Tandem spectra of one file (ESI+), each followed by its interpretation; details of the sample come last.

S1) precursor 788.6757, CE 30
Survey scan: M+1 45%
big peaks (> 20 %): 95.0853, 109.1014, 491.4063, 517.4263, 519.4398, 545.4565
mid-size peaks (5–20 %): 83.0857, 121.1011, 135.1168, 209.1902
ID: Lipid: TG 46:4 (C49H86O6, [M+NH4]+). RT = 19.6 min.
Annotated peaks: 83.0857 = C6H11+; 95.0853 = C7H11+; 109.1014 = C8H13+; 121.1011 = C9H13+; 135.1168 = C10H15+; 209.1902 = C14H25O+; 519.4398 = C33H59O4+; 545.4565 = C35H61O4+

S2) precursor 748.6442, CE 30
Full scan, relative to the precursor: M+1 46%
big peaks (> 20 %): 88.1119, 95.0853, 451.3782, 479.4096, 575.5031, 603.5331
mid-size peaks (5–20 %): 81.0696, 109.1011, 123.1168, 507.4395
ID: The ion is C46H86NO6+. Class: Glycerolipids. (p = 0.98). RT = 19.6 min.
Annotated peaks: 81.0696 = C6H9+; 95.0853 = C7H11+; 109.1011 = C8H13+; 123.1168 = C9H15+; 451.3782 = C28H51O4+; 479.4096 = C30H55O4+; 507.4395 = C32H59O4+; 575.5031 = C37H67O4+; 603.5331 = C39H71O4+

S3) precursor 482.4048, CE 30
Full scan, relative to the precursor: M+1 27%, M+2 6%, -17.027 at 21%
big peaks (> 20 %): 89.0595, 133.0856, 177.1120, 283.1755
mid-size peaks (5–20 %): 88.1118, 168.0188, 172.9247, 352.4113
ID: C25H56NO7+; most likely C25H52O7 as [M+NH4]+. No structure assigned. Class: Organooxygen compounds. (p = 0.93). RT = 19.6 min.
Annotated peaks: 283.1755 = C12H27O7+
Candidates for C25H52O7 [M+NH4]+, with the chance of each: CCCCCCCCCCCCCOCCOCCOCCOCCOCCOCCO (0.28); CCCCCCCCCCCC(C)OCCOCCOCCOCCOCCOCCO (in silico) (0.06); something else (0.66)

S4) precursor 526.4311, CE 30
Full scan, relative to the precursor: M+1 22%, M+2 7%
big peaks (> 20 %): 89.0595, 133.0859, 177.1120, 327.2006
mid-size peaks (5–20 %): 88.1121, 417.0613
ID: C27H60NO8+; most likely C27H56O8 as [M+NH4]+. No structure assigned. Class: Organooxygen compounds. (p = 0.97). RT = 19.6 min.
Annotated peaks: 327.2006 = C14H31O8+
Candidates for C27H56O8 [M+NH4]+, with the chance of each: CCCCCCCCCCCCCOCCOCCOCCOCCOCCOCCOCCO (0.19); CCCCCCCCCCCC(C)OCCOCCOCCOCCOCCOCCOCCO (in silico) (0.10); something else (0.71)

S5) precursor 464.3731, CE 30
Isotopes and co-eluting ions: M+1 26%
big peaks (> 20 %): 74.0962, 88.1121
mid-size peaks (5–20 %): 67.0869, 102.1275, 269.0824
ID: The ion is C28H50NO4+. (p = 0.98). RT = 19.6 min.
Annotated peaks: 74.0962 = C4H12N+; 88.1121 = C5H14N+; 102.1275 = C6H16N+

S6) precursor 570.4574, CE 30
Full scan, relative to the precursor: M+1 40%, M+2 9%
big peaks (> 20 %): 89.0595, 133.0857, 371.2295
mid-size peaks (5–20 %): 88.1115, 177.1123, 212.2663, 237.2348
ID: C29H64NO9+; most likely C29H60O9 as [M+NH4]+. No structure assigned. Class: Organooxygen compounds. (p = 0.94). RT = 19.6 min.
Annotated peaks: 89.0595 = C4H9O2+; 133.0857 = C6H13O3+; 177.1123 = C8H17O4+
Candidates for C29H60O9 [M+NH4]+, with the chance of each: CCCCCCCCCCCC(C)OCCOCCOCCOCCOCCOCCOCCOCCO (0.26); CCCCCCCCCCCCCOCCOCCOCCOCCOCCOCCOCCOCCO (0.14); CCCCCCCCCCC(CC)OCCOCCOCCOCCOCCOCCOCCOCCO (in silico) (0.04); CCCCCCC(CCCCCC)OCCOCCOCCOCCOCCOCCOCCOCCO (in silico) (0.03); something else (0.53)

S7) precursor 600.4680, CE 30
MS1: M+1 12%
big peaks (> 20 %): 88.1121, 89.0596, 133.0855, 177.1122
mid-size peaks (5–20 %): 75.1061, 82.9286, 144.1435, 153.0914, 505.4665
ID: The ion is C30H66NO10+. Class: Organooxygen compounds. (p = 0.90). RT = 19.6 min.
Annotated peaks: 89.0596 = C4H9O2+; 133.0855 = C6H13O3+; 153.0914 = C9H13O2+; 177.1122 = C8H17O4+

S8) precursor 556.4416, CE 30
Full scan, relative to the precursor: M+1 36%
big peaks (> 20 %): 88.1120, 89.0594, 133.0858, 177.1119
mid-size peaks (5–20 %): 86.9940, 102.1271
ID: The ion is C28H62NO9+. Class: Organooxygen compounds. (p = 1.00). RT = 19.7 min.
Annotated peaks: 89.0594 = C4H9O2+; 133.0858 = C6H13O3+; 177.1119 = C8H17O4+

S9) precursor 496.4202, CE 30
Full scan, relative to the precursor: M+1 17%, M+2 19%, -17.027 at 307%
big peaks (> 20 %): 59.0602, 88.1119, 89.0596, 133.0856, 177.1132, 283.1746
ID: The ion is C26H58NO7+. Class: Organooxygen compounds. (p = 0.92). RT = 19.7 min.
Annotated peaks: 283.1746 = C12H27O7+

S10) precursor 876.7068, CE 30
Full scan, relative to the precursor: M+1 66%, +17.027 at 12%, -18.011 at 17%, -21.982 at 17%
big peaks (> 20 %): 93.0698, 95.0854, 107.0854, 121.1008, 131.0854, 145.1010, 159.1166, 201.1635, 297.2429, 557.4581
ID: The ion is C56H94NO6+. Class: Glycerolipids. (p = 1.00). RT = 19.7 min.
Annotated peaks: 93.0698 = C7H9+; 95.0854 = C7H11+; 107.0854 = C8H11+; 121.1008 = C9H13+; 131.0854 = C10H11+; 145.1010 = C11H13+; 159.1166 = C12H15+; 201.1635 = C15H21+; 557.4581 = C39H59NO+•

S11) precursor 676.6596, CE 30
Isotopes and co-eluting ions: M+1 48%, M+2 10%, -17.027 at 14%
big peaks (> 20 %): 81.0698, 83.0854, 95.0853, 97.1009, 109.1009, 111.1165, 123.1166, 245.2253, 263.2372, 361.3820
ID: The ion is C44H86NO3+. (p = 0.99). RT = 19.7 min.
Annotated peaks: 81.0698 = C6H9+; 83.0854 = C6H11+; 95.0853 = C7H11+; 97.1009 = C7H13+; 109.1009 = C8H13+; 111.1165 = C8H15+; 123.1166 = C9H15+; 245.2253 = C18H29+; 263.2372 = C18H31O+; 361.3820 = C26H49+

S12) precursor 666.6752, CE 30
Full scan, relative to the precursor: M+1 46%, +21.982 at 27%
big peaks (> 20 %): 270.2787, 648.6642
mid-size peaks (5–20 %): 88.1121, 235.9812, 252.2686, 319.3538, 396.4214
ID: C43H88NO3+; most likely C43H87NO3 as [M+H]+. No structure assigned. Class: Sphingolipids. (p = 0.98). RT = 19.7 min.
Annotated peaks: 88.1121 = C5H14N+; 252.2686 = C17H34N+; 270.2787 = C17H36NO+; 648.6642 = C43H86NO2+

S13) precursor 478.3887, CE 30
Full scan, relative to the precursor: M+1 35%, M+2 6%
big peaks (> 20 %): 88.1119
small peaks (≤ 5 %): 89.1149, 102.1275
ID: The ion is C29H52NO4+. Class: Steroids and steroid derivatives. (p = 0.92). RT = 19.7 min.
Annotated peaks: 88.1119 = C5H14N+

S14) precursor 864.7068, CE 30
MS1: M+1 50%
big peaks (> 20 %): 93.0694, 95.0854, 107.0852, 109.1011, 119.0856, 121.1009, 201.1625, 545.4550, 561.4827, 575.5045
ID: The ion is C55H94NO6+. Class: Glycerolipids. (p = 0.99). RT = 19.7 min.
Annotated peaks: 93.0694 = C7H9+; 95.0854 = C7H11+; 107.0852 = C8H11+; 109.1011 = C8H13+; 119.0856 = C9H11+; 121.1009 = C9H13+; 201.1625 = C15H21+; 545.4550 = C35H61O4+; 575.5045 = C40H65NO+•

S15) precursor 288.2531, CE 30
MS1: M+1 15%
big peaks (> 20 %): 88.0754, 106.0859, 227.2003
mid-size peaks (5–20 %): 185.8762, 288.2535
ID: [M+H]+ of C16H33NO3: Lauryl diethanolamide, CCCCCCCCCCCC(=O)N(CCO)CCO, or an isomer much like it. Class: Fatty Acyls. (p = 0.99). RT = 19.7 min.
Annotated peaks: 88.0754 = C4H10NO+; 106.0859 = C4H12NO2+; 227.2003 = C14H27O2+; 288.2535 = C16H34NO3+ precursor
Candidates for C16H33NO3 [M+H]+, with the chance of each: Lauryl diethanolamide, CCCCCCCCCCCC(=O)N(CCO)CCO (0.16); something else (0.84)

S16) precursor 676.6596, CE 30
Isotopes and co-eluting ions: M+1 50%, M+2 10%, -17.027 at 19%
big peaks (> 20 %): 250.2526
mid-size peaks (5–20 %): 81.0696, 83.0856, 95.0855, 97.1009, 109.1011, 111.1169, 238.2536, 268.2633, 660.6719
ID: The ion is C44H86NO3+. Class: Sphingolipids. (p = 1.00). RT = 19.7 min.
Annotated peaks: 81.0696 = C6H9+; 83.0856 = C6H11+; 95.0855 = C7H11+; 97.1009 = C7H13+; 109.1011 = C8H13+; 111.1169 = C8H15+; 250.2526 = C17H32N+; 268.2633 = C17H34NO+

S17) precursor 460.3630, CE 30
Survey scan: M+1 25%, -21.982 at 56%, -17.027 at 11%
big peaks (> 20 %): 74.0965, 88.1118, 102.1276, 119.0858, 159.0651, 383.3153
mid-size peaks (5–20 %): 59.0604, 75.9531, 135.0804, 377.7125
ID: The ion is C25H50NO6+. (p = 0.96). RT = 19.7 min.
Annotated peaks: 119.0858 = C9H11+; 135.0804 = C9H11O+; 159.0651 = C7H11O4+; 383.3153 = C23H43O4+

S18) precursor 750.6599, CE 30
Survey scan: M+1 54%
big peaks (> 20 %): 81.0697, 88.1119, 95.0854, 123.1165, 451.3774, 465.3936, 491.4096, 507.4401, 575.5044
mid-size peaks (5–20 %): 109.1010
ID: The ion is C46H88NO6+. Class: Glycerolipids. (p = 1.00). RT = 19.7 min.
Annotated peaks: 81.0697 = C6H9+; 95.0854 = C7H11+; 109.1010 = C8H13+; 123.1165 = C9H15+; 451.3774 = C28H51O4+; 465.3936 = C29H53O4+; 491.4096 = C31H55O4+; 507.4401 = C32H59O4+

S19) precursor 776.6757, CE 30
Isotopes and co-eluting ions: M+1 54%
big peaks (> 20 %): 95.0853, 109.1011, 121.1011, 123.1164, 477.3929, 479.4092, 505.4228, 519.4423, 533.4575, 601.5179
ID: Lipid: TG 45:3 (C48H86O6, [M+NH4]+). Only the total of carbons and double bonds is known. RT = 19.7 min.
Annotated peaks: 95.0853 = C7H11+; 109.1011 = C8H13+; 121.1011 = C9H13+; 123.1164 = C9H15+; 477.3929 = C30H53O4+; 479.4092 = C30H55O4+; 505.4228 = C32H57O4+; 601.5179 = C39H69O4+

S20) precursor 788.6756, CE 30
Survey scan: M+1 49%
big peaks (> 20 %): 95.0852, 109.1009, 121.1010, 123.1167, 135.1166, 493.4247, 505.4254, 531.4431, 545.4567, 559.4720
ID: The ion is C49H90NO6+. Class: Glycerolipids. (p = 1.00). RT = 19.7 min.
Annotated peaks: 95.0852 = C7H11+; 109.1009 = C8H13+; 121.1010 = C9H13+; 123.1167 = C9H15+; 135.1166 = C10H15+; 493.4247 = C31H57O4+; 505.4254 = C32H57O4+; 545.4567 = C35H61O4+; 559.4720 = C36H63O4+

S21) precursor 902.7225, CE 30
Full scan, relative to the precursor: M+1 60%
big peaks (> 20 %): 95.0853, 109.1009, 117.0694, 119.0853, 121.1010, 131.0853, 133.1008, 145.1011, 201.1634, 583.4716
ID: [M+NH4]+ of TG 55:10, C58H92O6 (rule-based lipid annotation). Only the total of carbons and double bonds is known. RT = 19.7 min.
Annotated peaks: 95.0853 = C7H11+; 109.1009 = C8H13+; 117.0694 = C9H9+; 119.0853 = C9H11+; 121.1010 = C9H13+; 131.0853 = C10H11+; 133.1008 = C10H13+; 145.1011 = C11H13+; 201.1634 = C15H21+; 583.4716 = C38H63O4+

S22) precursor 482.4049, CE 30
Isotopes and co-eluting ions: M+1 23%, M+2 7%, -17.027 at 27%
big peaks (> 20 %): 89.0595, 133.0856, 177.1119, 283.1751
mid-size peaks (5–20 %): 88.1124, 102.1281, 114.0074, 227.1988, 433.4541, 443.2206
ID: C25H56NO7+; most likely C25H52O7 as [M+NH4]+. No structure assigned. Class: Organooxygen compounds. (p = 0.92). RT = 19.7 min.
Annotated peaks: 283.1751 = C12H27O7+
Candidates for C25H52O7 [M+NH4]+, with the chance of each: CCCCCCCCCCCCCOCCOCCOCCOCCOCCOCCO (0.28); CCCCCCCCCCCC(C)OCCOCCOCCOCCOCCOCCO (in silico) (0.06); something else (0.66)

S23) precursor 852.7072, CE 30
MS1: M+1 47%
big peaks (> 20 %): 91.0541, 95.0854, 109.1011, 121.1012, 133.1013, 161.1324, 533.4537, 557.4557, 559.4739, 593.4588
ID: The ion is C54H94NO6+. Class: Glycerolipids. (p = 1.00). RT = 19.7 min.
Annotated peaks: 91.0541 = C7H7+; 95.0854 = C7H11+; 109.1011 = C8H13+; 121.1012 = C9H13+; 133.1013 = C10H13+; 161.1324 = C12H17+; 557.4557 = C36H61O4+; 559.4739 = C39H61NO+•

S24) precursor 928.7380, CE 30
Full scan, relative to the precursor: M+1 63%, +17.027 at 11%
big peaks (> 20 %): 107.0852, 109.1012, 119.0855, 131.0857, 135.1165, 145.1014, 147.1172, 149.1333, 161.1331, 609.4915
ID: Tentative composition C60H98NO6+. RT = 19.7 min.
Annotated peaks: 107.0852 = C8H11+; 109.1012 = C8H13+; 119.0855 = C9H11+; 131.0857 = C10H11+; 135.1165 = C10H15+; 145.1014 = C11H13+; 147.1172 = C11H15+; 161.1331 = C12H17+

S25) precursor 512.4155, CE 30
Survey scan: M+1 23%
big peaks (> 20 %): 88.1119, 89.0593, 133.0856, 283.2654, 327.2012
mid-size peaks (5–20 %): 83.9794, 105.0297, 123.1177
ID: The ion is C26H58NO8+. Class: Organooxygen compounds. (p = 0.99). RT = 19.7 min.
Annotated peaks: 89.0593 = C4H9O2+; 133.0856 = C6H13O3+; 327.2012 = C14H31O8+

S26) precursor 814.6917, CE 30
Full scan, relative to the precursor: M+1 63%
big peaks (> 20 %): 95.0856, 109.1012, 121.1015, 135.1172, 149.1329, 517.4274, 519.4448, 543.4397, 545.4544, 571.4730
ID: triacylglycerol; TG 48:5; C51H88O6; [M+NH4]+. RT = 19.7 min.
Annotated peaks: 95.0856 = C7H11+; 109.1012 = C8H13+; 121.1015 = C9H13+; 135.1172 = C10H15+; 149.1329 = C11H17+; 543.4397 = C35H59O4+; 545.4544 = C35H61O4+

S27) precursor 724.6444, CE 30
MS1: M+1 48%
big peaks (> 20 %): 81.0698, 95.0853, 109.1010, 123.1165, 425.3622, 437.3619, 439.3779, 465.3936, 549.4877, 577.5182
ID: The ion is C44H86NO6+. Class: Glycerolipids. (p = 1.00). RT = 19.7 min.
Annotated peaks: 81.0698 = C6H9+; 95.0853 = C7H11+; 109.1010 = C8H13+; 123.1165 = C9H15+; 425.3622 = C26H49O4+; 437.3619 = C27H49O4+; 439.3779 = C27H51O4+; 465.3936 = C29H53O4+; 549.4877 = C35H65O4+; 577.5182 = C37H69O4+

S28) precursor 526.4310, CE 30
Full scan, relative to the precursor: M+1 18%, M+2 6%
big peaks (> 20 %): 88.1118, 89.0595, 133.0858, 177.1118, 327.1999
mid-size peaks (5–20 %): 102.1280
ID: The ion is C27H60NO8+. Class: Organooxygen compounds. (p = 0.94). RT = 19.7 min.
Annotated peaks: 327.1999 = C14H31O8+

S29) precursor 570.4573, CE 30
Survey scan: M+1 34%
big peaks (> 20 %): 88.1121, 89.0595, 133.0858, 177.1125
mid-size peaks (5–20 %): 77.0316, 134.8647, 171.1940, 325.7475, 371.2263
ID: The ion is C29H64NO9+. Class: Organooxygen compounds. (p = 0.97). RT = 19.7 min.
Annotated peaks: 89.0595 = C4H9O2+; 133.0858 = C6H13O3+; 177.1125 = C8H17O4+; 371.2263 = C16H35O9+

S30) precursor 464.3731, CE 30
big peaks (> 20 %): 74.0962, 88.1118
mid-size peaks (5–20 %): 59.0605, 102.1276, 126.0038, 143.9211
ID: The ion is C28H50NO4+. (p = 0.98). RT = 19.8 min.
Annotated peaks: 74.0962 = C4H12N+; 88.1118 = C5H14N+; 102.1276 = C6H16N+

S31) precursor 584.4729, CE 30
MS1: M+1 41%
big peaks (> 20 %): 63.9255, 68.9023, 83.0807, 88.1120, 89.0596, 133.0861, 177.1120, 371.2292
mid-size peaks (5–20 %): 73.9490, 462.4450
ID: The ion is C30H66NO9+. Class: Organooxygen compounds. (p = 0.97). RT = 19.8 min.
Annotated peaks: 89.0596 = C4H9O2+; 133.0861 = C6H13O3+; 177.1120 = C8H17O4+

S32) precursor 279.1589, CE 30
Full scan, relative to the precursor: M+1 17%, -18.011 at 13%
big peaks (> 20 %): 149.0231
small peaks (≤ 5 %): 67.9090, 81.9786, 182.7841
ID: The ion is C16H23O4+. Class: Benzene and substituted derivatives. (p = 1.00). RT = 19.8 min.
Annotated peaks: 149.0231 = C8H5O3+
Candidates for C16H22O4 [M+H]+, with the chance of each: Dibutyl phthalate, CCCCOC(=O)c1ccccc1C(=O)OCCCC (0.26); Diisobutyl phthalate, CC(C)COC(=O)c1ccccc1C(=O)OCC(C)C (0.05); Octyl hydrogen phthalate, CCCCCCCCOC(=O)c1ccccc1C(=O)O (0.04); something else (0.65)

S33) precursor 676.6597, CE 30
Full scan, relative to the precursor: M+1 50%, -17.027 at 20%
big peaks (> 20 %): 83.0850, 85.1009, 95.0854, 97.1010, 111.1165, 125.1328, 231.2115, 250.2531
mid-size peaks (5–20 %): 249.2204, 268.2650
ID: The ion is C44H86NO3+. Class: Sphingolipids. (p = 0.98). RT = 19.8 min.
Annotated peaks: 83.0850 = C6H11+; 85.1009 = C6H13+; 95.0854 = C7H11+; 97.1010 = C7H13+; 111.1165 = C8H15+; 125.1328 = C9H17+; 249.2204 = C17H29O+; 250.2531 = C17H32N+

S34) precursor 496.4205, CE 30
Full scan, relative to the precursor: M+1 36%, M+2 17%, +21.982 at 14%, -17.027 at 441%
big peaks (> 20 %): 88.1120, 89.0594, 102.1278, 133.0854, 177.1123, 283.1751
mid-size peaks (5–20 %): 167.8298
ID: The ion is C26H58NO7+. (p = 0.92). RT = 19.8 min.
Annotated peaks: 283.1751 = C12H27O7+

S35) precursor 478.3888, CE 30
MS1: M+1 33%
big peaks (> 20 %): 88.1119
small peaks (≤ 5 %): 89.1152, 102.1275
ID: The ion is C29H52NO4+. Class: Steroids and steroid derivatives. (p = 0.91). RT = 19.8 min.
Annotated peaks: 88.1119 = C5H14N+

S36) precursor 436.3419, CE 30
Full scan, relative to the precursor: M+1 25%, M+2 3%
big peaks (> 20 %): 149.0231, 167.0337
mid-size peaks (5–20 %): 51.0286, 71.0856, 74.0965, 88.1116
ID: C26H46NO4+; most likely C26H42O4 as [M+NH4]+. No structure assigned. Class: Benzene and substituted derivatives. (p = 0.94). RT = 19.8 min.
Annotated peaks: 71.0856 = C5H11+; 149.0231 = C8H5O3+; 167.0337 = C8H7O4+

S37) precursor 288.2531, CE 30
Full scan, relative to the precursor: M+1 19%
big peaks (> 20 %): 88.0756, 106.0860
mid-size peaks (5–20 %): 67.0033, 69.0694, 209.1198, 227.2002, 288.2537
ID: [M+H]+ of C16H33NO3: Lauryl diethanolamide, CCCCCCCCCCCC(=O)N(CCO)CCO, or an isomer much like it. Class: Fatty Acyls. (p = 0.98). RT = 19.8 min.
Annotated peaks: 69.0694 = C5H9+; 88.0756 = C4H10NO+; 106.0860 = C4H12NO2+; 227.2002 = C14H27O2+; 288.2537 = C16H34NO3+ precursor
Candidates for C16H33NO3 [M+H]+, with the chance of each: Lauryl diethanolamide, CCCCCCCCCCCC(=O)N(CCO)CCO (0.16); something else (0.84)

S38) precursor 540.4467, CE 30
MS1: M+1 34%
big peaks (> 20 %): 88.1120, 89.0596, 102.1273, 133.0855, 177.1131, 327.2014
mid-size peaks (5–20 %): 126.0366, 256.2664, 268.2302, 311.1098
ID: The ion is C28H62NO8+. Class: Organooxygen compounds. (p = 0.99). RT = 19.8 min.
Annotated peaks: 327.2014 = C14H31O8+

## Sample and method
MS platform: Thermo Orbitrap ID-X Tribrid
Sample: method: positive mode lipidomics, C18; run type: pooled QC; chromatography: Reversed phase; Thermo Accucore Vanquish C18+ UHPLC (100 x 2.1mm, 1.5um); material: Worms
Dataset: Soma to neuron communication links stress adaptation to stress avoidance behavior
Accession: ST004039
